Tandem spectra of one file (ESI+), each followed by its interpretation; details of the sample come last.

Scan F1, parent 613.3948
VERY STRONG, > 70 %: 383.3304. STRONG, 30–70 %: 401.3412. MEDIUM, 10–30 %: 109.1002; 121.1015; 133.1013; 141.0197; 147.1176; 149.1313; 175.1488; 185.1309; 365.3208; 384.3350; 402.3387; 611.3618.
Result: The ion is C33H57O10+. Likely class: Steroids and steroid derivatives. Estimated probability 0.98. It comes off at 3.9 min.
Annotated peaks: 109.1002: C8H13+ | 121.1015: C9H13+ | 133.1013: C10H13+ | 149.1313: C11H17+ | 383.3304: C27H43O+ | 401.3412: C27H45O2+

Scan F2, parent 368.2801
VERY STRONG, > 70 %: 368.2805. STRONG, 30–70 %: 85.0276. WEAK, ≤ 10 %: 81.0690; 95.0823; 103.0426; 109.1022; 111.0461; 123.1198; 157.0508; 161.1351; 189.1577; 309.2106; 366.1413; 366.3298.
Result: The ion is C21H38NO4+. Likely class: Fatty Acyls. Estimated probability 0.91. It comes off at 4.2 min.
Annotated peaks: 81.0690: C6H9+ | 85.0276: C4H5O2+ | 368.2805: precursor

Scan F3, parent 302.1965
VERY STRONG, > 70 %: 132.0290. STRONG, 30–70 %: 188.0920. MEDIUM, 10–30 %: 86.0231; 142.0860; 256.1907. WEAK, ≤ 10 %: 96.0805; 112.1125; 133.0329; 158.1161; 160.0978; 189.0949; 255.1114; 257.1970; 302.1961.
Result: Likely formula C15H27NO5 ([M+H]+, ion C15H28NO5+). Estimated probability 0.98. It comes off at 3.0 min.
Annotated peaks: 86.0231: C3H4NO2+ | 96.0805: C6H10N+ | 112.1125: C7H14N+ | 132.0290: C4H6NO4+ | 142.0860: C7H12NO2+ | 188.0920: C8H14NO4+ | 256.1907: C14H26NO3+ loss of CH2O2 | 302.1961: precursor

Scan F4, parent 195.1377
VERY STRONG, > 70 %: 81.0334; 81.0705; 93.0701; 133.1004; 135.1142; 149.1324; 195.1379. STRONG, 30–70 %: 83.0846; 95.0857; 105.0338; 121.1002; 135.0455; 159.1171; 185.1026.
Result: The ion is C12H19O2+. Estimated probability 0.99. It comes off at 3.7 min.
Annotated peaks: 81.0334: C5H5O+ | 81.0705: C6H9+ | 83.0846: C6H11+ | 93.0701: C7H9+ | 95.0857: C7H11+ | 105.0338: C7H5O+ loss of C5H14O | 121.1002: C9H13+ loss of C3H6O2 | 133.1004: C10H13+ loss of C2H6O2 | 149.1324: C11H17+ loss of CH2O2 | 159.1171: C12H15+ loss of 2 H2O | 195.1379: precursor

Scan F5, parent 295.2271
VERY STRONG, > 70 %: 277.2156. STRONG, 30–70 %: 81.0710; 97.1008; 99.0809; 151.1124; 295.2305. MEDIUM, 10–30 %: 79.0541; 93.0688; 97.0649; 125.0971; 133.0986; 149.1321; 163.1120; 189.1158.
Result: The ion is C18H31O3+. Estimated probability 1.00. It comes off at 3.5 min.
Annotated peaks: 79.0541: C6H7+ | 93.0688: C7H9+ | 97.0649: C6H9O+ | 97.1008: C7H13+ | 99.0809: C6H11O+ | 149.1321: C11H17+ | 151.1124: C10H15O+ | 163.1120: C11H15O+ | 277.2156: C18H29O2+ loss of H2O

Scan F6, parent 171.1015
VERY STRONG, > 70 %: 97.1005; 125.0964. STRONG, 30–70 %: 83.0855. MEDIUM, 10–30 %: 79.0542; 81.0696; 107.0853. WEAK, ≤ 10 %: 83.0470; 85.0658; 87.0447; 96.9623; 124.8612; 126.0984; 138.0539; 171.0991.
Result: The ion is C9H15O3+. Estimated probability 1.00. It comes off at 3.0 min.
Candidates for C9H14O3 [M+H]+, with the chance of each: 3-butyl-3-methyloxolane-2,5-dione, CCCCC1(C)CC(=O)OC1=O, p=6% | 4-butyloxane-2,6-dione, CCCCC1CC(=O)OC(=O)C1, p=4% | not listed, p=90%
Annotated peaks: 79.0542: C6H7+ loss of C3H8O3 | 81.0696: C6H9+ loss of C3H6O3 | 83.0855: C6H11+ loss of C3H4O3 | 87.0447: C4H7O2+ loss of C5H8O | 97.1005: C7H13+ loss of C2H2O3 | 107.0853: C8H11+ loss of CH2O2 + H2O | 125.0964: C8H13O+ loss of CH2O2

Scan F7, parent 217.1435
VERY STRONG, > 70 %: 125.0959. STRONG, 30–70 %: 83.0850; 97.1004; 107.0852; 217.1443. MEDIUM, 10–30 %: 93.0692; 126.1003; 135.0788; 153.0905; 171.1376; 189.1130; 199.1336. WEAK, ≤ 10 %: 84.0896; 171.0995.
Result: The ion is C11H21O4+. Estimated probability 0.98. It comes off at 3.7 min.
Annotated peaks: 83.0850: C6H11+ | 93.0692: C7H9+ | 97.1004: C7H13+ | 107.0852: C8H11+ | 125.0959: C8H13O+ loss of C3H8O3 | 153.0905: C9H13O2+ loss of C2H8O2 | 171.1376: C10H19O2+ loss of CH2O2 | 217.1443: precursor

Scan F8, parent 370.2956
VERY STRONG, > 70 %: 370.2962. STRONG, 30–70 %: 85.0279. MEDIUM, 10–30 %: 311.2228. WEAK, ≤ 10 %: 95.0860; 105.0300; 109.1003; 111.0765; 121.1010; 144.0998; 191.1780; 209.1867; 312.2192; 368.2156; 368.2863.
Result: The ion is C21H40NO4+. Estimated probability 0.99. It comes off at 4.4 min.
Annotated peaks: 85.0279: C4H5O2+ | 95.0860: C7H11+ | 109.1003: C8H13+ | 121.1010: C9H13+ | 191.1780: C14H23+ | 370.2962: precursor

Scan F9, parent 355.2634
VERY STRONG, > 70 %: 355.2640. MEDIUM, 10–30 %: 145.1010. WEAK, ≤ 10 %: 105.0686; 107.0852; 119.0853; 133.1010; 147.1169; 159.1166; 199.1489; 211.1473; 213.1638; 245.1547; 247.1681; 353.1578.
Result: The ion is C24H35O2+. Likely class: Steroids and steroid derivatives. Estimated probability 1.00. It comes off at 4.0 min.
Annotated peaks: 105.0686: C8H9+ | 107.0852: C8H11+ | 119.0853: C9H11+ | 133.1010: C10H13+ | 145.1010: C11H13+ | 147.1169: C11H15+ | 159.1166: C12H15+ | 211.1473: C16H19+ | 213.1638: C16H21+ | 247.1681: C16H23O2+ | 355.2640: precursor

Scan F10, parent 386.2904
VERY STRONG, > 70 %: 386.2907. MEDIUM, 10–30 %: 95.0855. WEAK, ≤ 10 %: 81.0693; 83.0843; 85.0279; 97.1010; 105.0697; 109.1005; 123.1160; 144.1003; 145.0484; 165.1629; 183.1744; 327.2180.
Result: The ion is C21H40NO5+. Estimated probability 1.00. It comes off at 4.0 min.
Annotated peaks: 81.0693: C6H9+ | 85.0279: C4H5O2+ | 95.0855: C7H11+ | 97.1010: C7H13+ | 105.0697: C8H9+ | 109.1005: C8H13+ | 123.1160: C9H15+ | 145.0484: C6H9O4+ | 165.1629: C12H21+ | 183.1744: C12H23O+ | 386.2907: precursor

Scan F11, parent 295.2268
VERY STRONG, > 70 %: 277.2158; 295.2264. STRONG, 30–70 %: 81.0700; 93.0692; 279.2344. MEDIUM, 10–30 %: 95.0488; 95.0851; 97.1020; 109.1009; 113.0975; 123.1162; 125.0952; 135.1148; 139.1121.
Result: The ion is C18H31O3+. Estimated probability 1.00. It comes off at 4.5 min.
Annotated peaks: 81.0700: C6H9+ | 93.0692: C7H9+ | 95.0488: C6H7O+ | 95.0851: C7H11+ | 109.1009: C8H13+ | 123.1162: C9H15+ | 125.0952: C8H13O+ | 139.1121: C9H15O+ | 277.2158: C18H29O2+ loss of H2O | 295.2264: precursor

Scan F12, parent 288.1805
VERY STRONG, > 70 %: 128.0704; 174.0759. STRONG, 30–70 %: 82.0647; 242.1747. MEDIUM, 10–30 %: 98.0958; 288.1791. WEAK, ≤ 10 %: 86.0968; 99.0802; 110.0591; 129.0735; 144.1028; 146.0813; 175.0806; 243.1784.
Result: Likely formula C14H25NO5 ([M+H]+, ion C14H26NO5+). Likely class: Carboxylic acids and derivatives. Estimated probability 0.99. It comes off at 3.0 min.
Annotated peaks: 82.0647: C5H8N+ | 98.0958: C6H12N+ | 99.0802: C6H11O+ | 110.0591: C6H8NO+ | 128.0704: C6H10NO2+ | 146.0813: C6H12NO3+ | 174.0759: C7H12NO4+ | 242.1747: C13H24NO3+ loss of CH2O2 | 288.1791: precursor

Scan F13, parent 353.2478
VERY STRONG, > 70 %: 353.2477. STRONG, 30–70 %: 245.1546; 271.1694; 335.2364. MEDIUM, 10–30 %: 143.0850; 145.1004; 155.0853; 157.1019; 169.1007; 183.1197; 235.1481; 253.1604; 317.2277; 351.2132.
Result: The ion is C24H33O2+. Likely class: Steroids and steroid derivatives. Estimated probability 1.00. It comes off at 3.7 min.
Annotated peaks: 143.0850: C11H11+ | 145.1004: C11H13+ | 155.0853: C12H11+ | 169.1007: C13H13+ | 235.1481: C18H19+ | 271.1694: C18H23O2+ loss of C6H10 | 335.2364: C24H31O+ loss of H2O | 353.2477: precursor

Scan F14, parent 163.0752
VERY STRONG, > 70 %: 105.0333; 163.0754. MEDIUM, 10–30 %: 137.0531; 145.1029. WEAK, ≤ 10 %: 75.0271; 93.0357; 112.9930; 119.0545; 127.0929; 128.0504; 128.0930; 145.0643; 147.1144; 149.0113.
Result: The ion is C10H11O2+. Possibly formed in the source. Estimated probability 0.95. It comes off at 3.5 min.
Annotated peaks: 105.0333: C7H5O+ loss of C3H6O | 145.0643: C10H9O+ loss of H2O | 163.0754: precursor

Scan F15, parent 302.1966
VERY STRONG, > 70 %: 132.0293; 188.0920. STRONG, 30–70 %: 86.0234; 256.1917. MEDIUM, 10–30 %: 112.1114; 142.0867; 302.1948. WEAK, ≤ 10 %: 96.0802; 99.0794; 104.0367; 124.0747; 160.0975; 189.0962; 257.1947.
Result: Likely formula C15H27NO5 ([M+H]+, ion C15H28NO5+). Estimated probability 0.97. It comes off at 3.0 min.
Annotated peaks: 86.0234: C3H4NO2+ | 96.0802: C6H10N+ | 112.1114: C7H14N+ | 124.0747: C7H10NO+ | 132.0293: C4H6NO4+ | 142.0867: C7H12NO2+ | 188.0920: C8H14NO4+ | 302.1948: precursor

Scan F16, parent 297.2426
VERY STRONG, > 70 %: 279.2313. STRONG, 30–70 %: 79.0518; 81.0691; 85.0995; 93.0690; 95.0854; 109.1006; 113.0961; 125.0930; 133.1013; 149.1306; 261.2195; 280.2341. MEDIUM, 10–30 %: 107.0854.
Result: The ion is C18H33O3+. Estimated probability 1.00. It comes off at 4.2 min.
Annotated peaks: 81.0691: C6H9+ | 93.0690: C7H9+ | 95.0854: C7H11+ | 107.0854: C8H11+ | 109.1006: C8H13+ | 113.0961: C7H13O+ | 133.1013: C10H13+ | 279.2313: C18H31O2+ loss of H2O

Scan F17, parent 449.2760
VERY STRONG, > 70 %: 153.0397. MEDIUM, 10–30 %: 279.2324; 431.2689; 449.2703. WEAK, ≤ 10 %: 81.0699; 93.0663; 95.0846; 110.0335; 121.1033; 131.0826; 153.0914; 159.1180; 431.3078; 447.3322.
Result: No confident match or formula. It comes off at 4.1 min.

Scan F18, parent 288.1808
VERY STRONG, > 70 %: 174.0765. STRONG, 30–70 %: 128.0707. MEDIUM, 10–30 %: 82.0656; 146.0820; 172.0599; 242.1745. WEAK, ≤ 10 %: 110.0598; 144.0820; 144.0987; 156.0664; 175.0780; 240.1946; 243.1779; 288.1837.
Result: Likely formula C14H25NO5 ([M+H]+, ion C14H26NO5+). Likely class: Carboxylic acids and derivatives. Estimated probability 0.95. It comes off at 2.9 min.
Annotated peaks: 82.0656: C5H8N+ | 110.0598: C6H8NO+ | 128.0707: C6H10NO2+ | 172.0599: C7H10NO4+ | 174.0765: C7H12NO4+ | 242.1745: C13H24NO3+ loss of CH2O2

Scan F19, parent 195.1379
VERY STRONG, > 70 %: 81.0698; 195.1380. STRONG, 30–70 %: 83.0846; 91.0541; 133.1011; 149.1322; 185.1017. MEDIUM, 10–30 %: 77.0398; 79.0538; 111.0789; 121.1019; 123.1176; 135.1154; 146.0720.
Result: The ion is C12H19O2+. Estimated probability 1.00. It comes off at 3.5 min.
Candidates for C12H18O2 [M+H]+, with the chance of each: Cnidilide, CCCCC1OC(=O)C2C=CCCC12, p=7% | C=C(C)C1CC=C(C)C(OC(C)=O)C1, p=5% | CCC=CCC1CCC2OC(=O)CC12, p=4% | not listed, p=84%
Annotated peaks: 79.0538: C6H7+ | 81.0698: C6H9+ | 83.0846: C6H11+ | 91.0541: C7H7+ | 121.1019: C9H13+ loss of C3H6O2 | 133.1011: C10H13+ loss of C2H6O2 | 149.1322: C11H17+ loss of CH2O2 | 195.1380: precursor

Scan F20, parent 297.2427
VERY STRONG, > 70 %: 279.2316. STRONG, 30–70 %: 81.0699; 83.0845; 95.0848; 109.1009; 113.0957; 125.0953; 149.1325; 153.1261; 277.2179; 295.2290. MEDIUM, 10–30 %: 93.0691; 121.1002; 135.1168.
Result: The ion is C18H33O3+. Estimated probability 1.00. It comes off at 4.5 min.
Annotated peaks: 81.0699: C6H9+ | 83.0845: C6H11+ | 93.0691: C7H9+ | 95.0848: C7H11+ | 109.1009: C8H13+ | 113.0957: C7H13O+ | 121.1002: C9H13+ | 125.0953: C8H13O+ | 135.1168: C10H15+ | 149.1325: C11H17+ | 153.1261: C10H17O+ | 279.2316: C18H31O2+ loss of H2O

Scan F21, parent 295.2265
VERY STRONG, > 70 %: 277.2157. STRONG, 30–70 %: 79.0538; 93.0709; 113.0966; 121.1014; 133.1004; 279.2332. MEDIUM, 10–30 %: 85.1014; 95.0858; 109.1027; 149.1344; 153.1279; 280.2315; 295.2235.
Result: The ion is C18H31O3+. Estimated probability 1.00. It comes off at 4.5 min.
Annotated peaks: 79.0538: C6H7+ | 85.1014: C6H13+ | 95.0858: C7H11+ | 113.0966: C7H13O+ | 121.1014: C9H13+ | 133.1004: C10H13+ | 153.1279: C10H17O+ | 277.2157: C18H29O2+ loss of H2O

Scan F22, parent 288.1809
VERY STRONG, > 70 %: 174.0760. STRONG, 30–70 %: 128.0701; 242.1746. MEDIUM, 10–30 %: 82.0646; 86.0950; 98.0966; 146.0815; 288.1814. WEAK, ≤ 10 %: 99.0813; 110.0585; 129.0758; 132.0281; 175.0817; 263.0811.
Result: Likely formula C14H25NO5 ([M+H]+, ion C14H26NO5+). Likely class: Carboxylic acids and derivatives. Estimated probability 0.96. It comes off at 3.0 min.
Annotated peaks: 82.0646: C5H8N+ | 98.0966: C6H12N+ | 128.0701: C6H10NO2+ | 132.0281: C4H6NO4+ | 146.0815: C6H12NO3+ | 174.0760: C7H12NO4+ | 242.1746: C13H24NO3+ loss of CH2O2 | 288.1814: precursor

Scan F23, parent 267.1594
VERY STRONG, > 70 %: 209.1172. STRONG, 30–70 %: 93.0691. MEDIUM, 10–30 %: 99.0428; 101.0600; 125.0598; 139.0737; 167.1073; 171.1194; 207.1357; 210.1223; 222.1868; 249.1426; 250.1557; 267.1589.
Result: The ion is C15H23O4+. Estimated probability 0.98. It comes off at 3.0 min.
Annotated peaks: 93.0691: C7H9+ | 101.0600: C5H9O2+ | 125.0598: C7H9O2+ | 209.1172: C12H17O3+ loss of C3H6O | 250.1557: C15H22O3+• | 267.1589: precursor

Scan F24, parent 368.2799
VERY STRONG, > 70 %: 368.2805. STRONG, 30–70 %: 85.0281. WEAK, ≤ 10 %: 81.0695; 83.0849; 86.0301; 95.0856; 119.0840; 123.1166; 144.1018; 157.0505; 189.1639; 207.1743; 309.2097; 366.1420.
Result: The ion is C21H38NO4+. Estimated probability 1.00. It comes off at 4.2 min.
Annotated peaks: 85.0281: C4H5O2+ | 95.0856: C7H11+ | 123.1166: C9H15+ | 144.1018: C7H14NO2+ | 189.1639: C14H21+ | 207.1743: C14H23O+ | 368.2805: precursor

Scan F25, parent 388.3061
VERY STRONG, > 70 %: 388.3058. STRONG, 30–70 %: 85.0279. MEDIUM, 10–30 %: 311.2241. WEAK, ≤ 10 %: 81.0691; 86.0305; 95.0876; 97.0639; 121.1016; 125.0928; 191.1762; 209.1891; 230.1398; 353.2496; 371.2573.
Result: acylcarnitine; CAR 14:0;O; C21H41NO5; [M+H]+. It comes off at 3.7 min.
Annotated peaks: 85.0279: C4H5O2+ | 97.0639: C6H9O+ | 121.1016: C9H13+ | 209.1891: C14H25O+ | 388.3058: precursor

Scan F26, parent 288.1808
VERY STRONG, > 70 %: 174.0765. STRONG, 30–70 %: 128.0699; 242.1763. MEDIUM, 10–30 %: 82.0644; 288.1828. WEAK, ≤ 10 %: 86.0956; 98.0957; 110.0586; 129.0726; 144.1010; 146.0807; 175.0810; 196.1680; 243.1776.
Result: Likely formula C14H25NO5 ([M+H]+, ion C14H26NO5+). Likely class: Carboxylic acids and derivatives. Estimated probability 0.99. It comes off at 3.0 min.
Annotated peaks: 82.0644: C5H8N+ | 86.0956: C5H12N+ | 128.0699: C6H10NO2+ | 144.1010: C7H14NO2+ | 146.0807: C6H12NO3+ | 174.0765: C7H12NO4+ | 288.1828: precursor

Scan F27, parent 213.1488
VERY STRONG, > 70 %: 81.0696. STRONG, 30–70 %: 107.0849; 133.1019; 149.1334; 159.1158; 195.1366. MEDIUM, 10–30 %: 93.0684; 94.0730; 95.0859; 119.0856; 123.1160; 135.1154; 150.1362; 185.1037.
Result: The ion is C12H21O3+. Estimated probability 0.99. It comes off at 3.5 min.
Annotated peaks: 81.0696: C6H9+ | 95.0859: C7H11+ | 107.0849: C8H11+ | 119.0856: C9H11+ loss of C3H10O3 | 123.1160: C9H15+ loss of C3H6O3 | 159.1158: C12H15+ loss of 3 H2O | 195.1366: C12H19O2+ loss of H2O

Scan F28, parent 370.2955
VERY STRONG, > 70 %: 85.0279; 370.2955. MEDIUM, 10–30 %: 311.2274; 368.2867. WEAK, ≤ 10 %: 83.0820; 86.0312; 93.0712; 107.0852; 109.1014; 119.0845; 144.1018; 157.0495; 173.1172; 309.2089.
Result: The ion is C21H40NO4+. Estimated probability 0.99. It comes off at 4.4 min.
Annotated peaks: 85.0279: C4H5O2+ | 107.0852: C8H11+ | 109.1014: C8H13+ | 119.0845: C9H11+ | 157.0495: C7H9O4+ | 173.1172: C9H17O3+ | 370.2955: precursor

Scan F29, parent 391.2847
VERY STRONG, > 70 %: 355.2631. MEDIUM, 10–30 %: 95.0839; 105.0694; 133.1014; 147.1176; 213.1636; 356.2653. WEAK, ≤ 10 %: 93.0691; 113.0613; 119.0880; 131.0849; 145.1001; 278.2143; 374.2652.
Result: The ion is C24H39O4+. Likely class: Steroids and steroid derivatives. Estimated probability 1.00. It comes off at 4.0 min.
Candidates for C24H38O4 [M+H]+, with the chance of each: Apocholic acid, CC(CCC(=O)O)C1CCC2=C3CCC4CC(O)CCC4(C)C3CC(O)C21C, p=7% | 3beta,6beta-Dihydroxychol-4-en-24-oic Acid, CC(CCC(=O)O)C1CCC2C3CC(O)C4=CC(O)CCC4(C)C3CCC12C, p=5% | 3a,7k-chenodeoxy-cholic-acid, CC(CCC(=O)O)C1CCC2C3C(=O)CC4CC(O)CCC4(C)C3CCC12C, p=3% | not listed, p=85%
Annotated peaks: 93.0691: C7H9+ | 105.0694: C8H9+ | 131.0849: C10H11+ | 133.1014: C10H13+ | 145.1001: C11H13+ | 213.1636: C16H21+ | 355.2631: C24H35O2+ loss of 2 H2O

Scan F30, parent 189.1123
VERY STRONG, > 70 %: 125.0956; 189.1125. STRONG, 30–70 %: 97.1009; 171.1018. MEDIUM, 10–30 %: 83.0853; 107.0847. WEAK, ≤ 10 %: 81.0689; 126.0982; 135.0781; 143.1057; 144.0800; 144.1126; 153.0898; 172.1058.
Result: [M+H]+ of Azelaic acid (C9H16O4); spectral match. O=C(O)CCCCCCCC(=O)O. Belongs to Lipids and lipid-like molecules > Fatty Acyls. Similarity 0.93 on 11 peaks. It comes off at 3.0 min.
Annotated peaks: 83.0853: C6H11+ | 97.1009: C7H13+ loss of C2H4O4 | 107.0847: C8H11+ loss of CH6O4 | 125.0956: C8H13O+ loss of CH2O2 + H2O | 143.1057: C8H15O2+ loss of CH2O2 | 153.0898: C9H13O2+ loss of 2 H2O | 171.1018: C9H15O3+ loss of H2O | 189.1125: precursor

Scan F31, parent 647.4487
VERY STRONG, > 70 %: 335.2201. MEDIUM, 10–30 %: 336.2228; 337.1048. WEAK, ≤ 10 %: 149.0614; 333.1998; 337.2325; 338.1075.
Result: The ion is C36H64NaO8+. Estimated probability 0.98. It comes off at 4.6 min.
Annotated peaks: 335.2201: C20H31O4+

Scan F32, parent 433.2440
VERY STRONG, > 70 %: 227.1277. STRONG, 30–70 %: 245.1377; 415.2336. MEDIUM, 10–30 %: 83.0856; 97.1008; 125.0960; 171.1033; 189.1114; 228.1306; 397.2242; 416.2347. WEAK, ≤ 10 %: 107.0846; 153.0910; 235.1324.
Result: Best ion formula, uncertain: C21H37O9+. It comes off at 3.7 min.
Annotated peaks: 83.0856: C6H11+ | 97.1008: C7H13+ | 107.0846: C8H11+ | 125.0960: C8H13O+ | 153.0910: C9H13O2+ | 189.1114: C9H17O4+ | 227.1277: C12H19O4+ | 235.1324: C14H19O3+ | 245.1377: C12H21O5+

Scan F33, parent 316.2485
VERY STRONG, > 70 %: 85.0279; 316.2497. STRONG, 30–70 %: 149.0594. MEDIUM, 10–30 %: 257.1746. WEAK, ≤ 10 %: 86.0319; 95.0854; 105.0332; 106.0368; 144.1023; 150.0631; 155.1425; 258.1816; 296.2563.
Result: [M+H]+ of CAR 10:0, C17H33NO4 (rule-based lipid annotation). The spectrum gives chain length, not branching or attachment site. It comes off at 3.6 min.
Annotated peaks: 85.0279: C4H5O2+ | 105.0332: C7H5O+ | 149.0594: C9H9O2+ | 155.1425: C10H19O+ | 257.1746: C14H25O4+ loss of C3H9N | 316.2497: precursor

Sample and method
Species: Homo sapiens
Acquired on: maXis
Sample: extract: ethanol extraction; recent antibiotic use: <6 months; material: stool
Title: CMI - UVA Fecal Metabolomics 10.11.2018
